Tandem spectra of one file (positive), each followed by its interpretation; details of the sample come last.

{"id": "S1", "precursor": 564.3584, "z": "1+", "mz_values": [89.0600, 107.0700, 131.0686, 132.9403, 133.0851, 159.1006, 175.0972, 177.1125, 178.1122, 219.1168, 220.0705, 221.1405, 239.1553, 265.1389, 265.1633, 266.1659, 267.1602, 279.1240, 293.1315, 307.1497, 311.2432, 314.0390, 321.1683, 323.1517, 327.1994, 345.0963, 351.0519, 351.1775, 353.2206, 361.1153, 363.0251, 385.0453, 408.0838, 459.3090, 547.3310, 548.4100], "intensity_values": [59, 11, 21, 7, 97, 7, 11, 100, 9, 7, 7, 21, 7, 14, 10, 8, 19, 7, 7, 8, 7, 8, 11, 12, 13, 7, 7, 7, 8, 7, 7, 7, 7, 11, 35, 9], "ion": ["C4H9O2+", "C4H11O3+", "", "", "", "C8H15O3+", "C8H15O4+", "", "", "C17H15+", "", "C13H19NO2+•", "", "", "C12H25O6+", "", "C15H23O4+", "C15H19O5+", "", "", "", "", "", "", "C14H31O8+", "", "", "", "", "", "", "", "", "", "C24H51O13+", ""]}
Assignment: Composition C24H54NO13+; not identified further. Class: Organooxygen compounds. Observed at 2.9 min.

{"id": "S2", "precursor": 608.3845, "z": "1+", "mz_values": [87.0443, 89.0248, 89.0598, 90.0614, 131.0719, 133.0863, 134.0920, 159.1006, 175.0956, 177.1123, 178.1169, 181.0505, 219.1235, 221.1404, 222.1414, 239.1495, 265.1637, 266.1677, 267.1570, 309.1901, 315.1586, 319.1022, 325.1895, 327.2050, 328.2037, 355.1232, 367.1793, 371.2299, 391.1890, 459.2807, 493.1270, 547.3338, 591.3567, 592.3558, 593.3609, 608.3806], "intensity_values": [19, 4, 62, 4, 8, 100, 12, 6, 6, 56, 6, 6, 6, 12, 7, 5, 7, 4, 14, 6, 4, 4, 6, 9, 5, 4, 8, 5, 5, 6, 4, 5, 25, 13, 7, 9], "ion": ["C4H7O2+", "", "C4H9O2+", "", "", "", "", "", "", "", "", "", "C10H19O5+", "C13H19NO2+•", "", "", "C12H25O6+", "", "", "C14H29O7+", "C19H23O4+", "", "", "", "", "", "", "", "", "", "", "", "", "C25H54NO14+", "", "precursor"]}
Assignment: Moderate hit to HO-PEG13-OH, OCCOCCOCCOCCOCCOCCOCCOCCOCCOCCOCCOCCOCCO; C26H54O14 as [M+NH4]+. The formula is firmer than the structure. Observed at 2.9 min.

{"id": "S3", "precursor": 696.4380, "z": "1+", "mz_values": [87.0451, 89.0608, 123.0443, 131.0719, 133.0860, 134.0873, 135.0906, 175.0960, 177.1124, 181.0586, 192.0789, 219.1240, 221.1373, 223.1541, 239.1473, 249.1371, 271.0946, 281.2643, 300.0505, 309.1442, 309.1884, 327.2036, 337.1107, 353.1884, 353.2164, 367.2149, 371.2262, 395.2089, 397.2239, 402.1758, 483.1573, 635.3764, 678.1434, 679.4080, 680.4077, 696.4387], "intensity_values": [9, 49, 7, 7, 100, 6, 9, 16, 44, 8, 7, 7, 20, 8, 7, 7, 7, 7, 7, 10, 8, 10, 6, 15, 9, 8, 8, 7, 8, 8, 7, 8, 7, 27, 21, 15], "ion": ["C4H7O2+", "C4H9O2+", "C7H7O2+", "", "", "", "", "C8H15O4+", "", "", "", "C10H19O5+", "C10H21O5+", "C10H23O5+", "", "", "", "", "", "", "", "", "", "C26H25O+", "C16H33O8+", "", "C16H35O9+", "", "", "", "", "", "", "C30H63O16+", "C29H62NO16+", "precursor"]}
Assignment: Composition C30H66NO16+; not identified further. Class: Organooxygen compounds. Observed at 3.1 min.

{"id": "S4", "precursor": 283.1689, "z": "1+", "mz_values": [67.9081, 77.0415, 95.0539, 103.0552, 107.0498, 107.0990, 108.0534, 119.0856, 121.0647, 133.0653, 137.0985, 147.0801, 148.0804, 149.1028, 159.0807, 163.1121, 182.0915, 195.0380], "intensity_values": [5, 4, 5, 4, 100, 5, 7, 5, 9, 18, 4, 14, 5, 4, 4, 4, 5, 5], "ion": ["", "", "", "C8H7+", "C7H7O+", "", "", "C9H11+", "C8H9O+", "C9H9O+", "", "C10H11O+", "", "", "C11H11O+", "C11H15O+", "", ""]}
Assignment: Composition C19H23O2+; not identified further. Observed at 4.3 min.
Ranked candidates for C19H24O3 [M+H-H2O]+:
- Centrolobol, Oc1ccc(CCCCC(O)CCc2ccc(O)cc2)cc1 0.10
- none of these 0.90

{"id": "S5", "precursor": 200.1059, "z": "1+", "mz_values": [81.0562, 91.0492, 100.1128, 105.0357, 106.0652, 107.0734, 108.0452, 109.0528, 110.0553, 119.0160, 155.2009, 158.0700, 166.0783, 184.0726, 185.0778, 200.1040], "intensity_values": [8, 7, 7, 8, 27, 22, 18, 100, 4, 7, 6, 6, 7, 9, 7, 34], "ion": ["", "", "", "", "C7H8N+", "C7H9N+•", "C6H6NO+", "C6H7NO+•", "", "", "", "", "", "", "", ""]}
Assignment: Likely formula C13H13NO ([M+H]+, ion C13H14NO+). Class: Benzene and substituted derivatives. Observed at 4.5 min.

{"id": "S6", "precursor": 619.4391, "z": "1+", "mz_values": [89.0591, 109.1038, 113.0593, 125.0953, 133.0855, 144.0776, 177.1115, 181.0367, 221.1390, 255.2342, 269.9384, 283.2623, 284.2667, 285.2726, 287.1487, 329.9526, 347.1582, 349.1767, 353.1332, 393.9725, 413.9740, 421.2355, 431.2398, 437.2160, 439.2222, 455.9926, 475.9896, 477.9862, 507.2769, 540.0059, 540.6585, 558.0147, 602.0452, 613.3359, 617.4174, 619.4379], "intensity_values": [3, 2, 2, 3, 8, 5, 5, 2, 5, 7, 3, 30, 8, 2, 3, 2, 2, 2, 2, 3, 2, 3, 2, 2, 2, 5, 2, 4, 2, 12, 2, 6, 2, 3, 2, 100], "ion": ["C4H9O2+", "", "C6H9O2+", "C8H13O+", "", "", "", "", "C10H21O5+", "", "", "C18H35O2+", "", "", "C14H23O6+", "", "", "", "", "", "", "", "", "", "", "", "", "", "", "", "", "", "", "", "", "precursor"]}
Assignment: Likely formula C31H64O10 ([M+Na]+, ion C31H64NaO10+). Class: Organooxygen compounds. This ion alone may not settle the call. Observed at 6.6 min.

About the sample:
Source: Homo sapiens
Mass spectrometer: maXis
Sample metadata: method: reverse phase C18, ESI positive, maXis Impact HD; clinical group: transplant recipients, chronic illness; side: Right; time: clinic visit; extract: methanol 100%; treatment: immunosuppressant therapy after organ transplant; material: face skin swab
Project: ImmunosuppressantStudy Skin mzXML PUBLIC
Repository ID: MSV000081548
